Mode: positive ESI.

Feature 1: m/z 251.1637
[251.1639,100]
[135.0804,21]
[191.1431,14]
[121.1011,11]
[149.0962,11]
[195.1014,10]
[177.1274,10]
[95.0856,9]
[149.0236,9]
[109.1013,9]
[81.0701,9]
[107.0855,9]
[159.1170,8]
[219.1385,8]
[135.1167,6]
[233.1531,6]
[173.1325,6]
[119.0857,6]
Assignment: The ion is C15H23O3+. tR 5.9 min.
Peak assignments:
- 81.0701 C6H9+
- 95.0856 C7H11+
- 107.0855 C8H11+
- 109.1013 C8H13+
- 119.0857 C9H11+
- 121.1011 C9H13+
- 135.0804 C9H11O+
- 135.1167 C10H15+
- 149.0962 C10H13O+
- 159.1170 C12H15+
- 173.1325 C13H17+
- 177.1274 C12H17O+
- 191.1431 C13H19O+
- 195.1014 C11H15O3+
- 219.1385 C14H19O2+
- 233.1531 C15H21O2+
- 251.1639 C15H23O3+ (precursor)

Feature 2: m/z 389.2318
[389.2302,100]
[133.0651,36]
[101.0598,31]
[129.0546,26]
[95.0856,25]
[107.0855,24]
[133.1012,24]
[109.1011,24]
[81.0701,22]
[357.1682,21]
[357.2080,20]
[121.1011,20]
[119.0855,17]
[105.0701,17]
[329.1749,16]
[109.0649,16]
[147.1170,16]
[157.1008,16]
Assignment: Ion formula probably C23H33O5+. tR 5.9 min.
Peak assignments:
- 81.0701 C6H9+
- 95.0856 C7H11+
- 101.0598 C5H9O2+
- 105.0701 C8H9+
- 107.0855 C8H11+
- 109.0649 C7H9O+
- 109.1011 C8H13+
- 119.0855 C9H11+
- 121.1011 C9H13+
- 129.0546 C6H9O3+
- 133.0651 C9H9O+
- 133.1012 C10H13+
- 147.1170 C11H15+
- 157.1008 C12H13+
- 329.1749 C20H25O4+
- 389.2302 C23H33O5+ (precursor)

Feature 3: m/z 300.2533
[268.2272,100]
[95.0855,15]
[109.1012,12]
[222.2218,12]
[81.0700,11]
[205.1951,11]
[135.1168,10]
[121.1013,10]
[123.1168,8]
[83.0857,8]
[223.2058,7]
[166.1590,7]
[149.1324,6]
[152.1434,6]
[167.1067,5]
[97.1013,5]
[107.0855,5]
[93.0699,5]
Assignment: The ion is C17H34NO3+. tR 5.9 min.
Peak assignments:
- 81.0700 C6H9+
- 83.0857 C6H11+
- 93.0699 C7H9+
- 95.0855 C7H11+
- 97.1013 C7H13+
- 107.0855 C8H11+
- 109.1012 C8H13+
- 121.1013 C9H13+
- 123.1168 C9H15+
- 135.1168 C10H15+
- 149.1324 C11H17+
- 152.1434 C10H18N+
- 166.1590 C11H20N+
- 205.1951 C15H25+
- 222.2218 C15H28N+
- 223.2058 C15H27O+
- 268.2272 C16H30NO2+

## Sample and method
Source given for the study: environmental samples
Mass spectrometer: Q Exactive
Sample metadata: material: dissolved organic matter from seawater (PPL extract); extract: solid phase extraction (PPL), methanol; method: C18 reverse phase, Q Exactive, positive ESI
Project: Lab ETNP 2017 and 2018
Tags: DOM, marine metabolomes
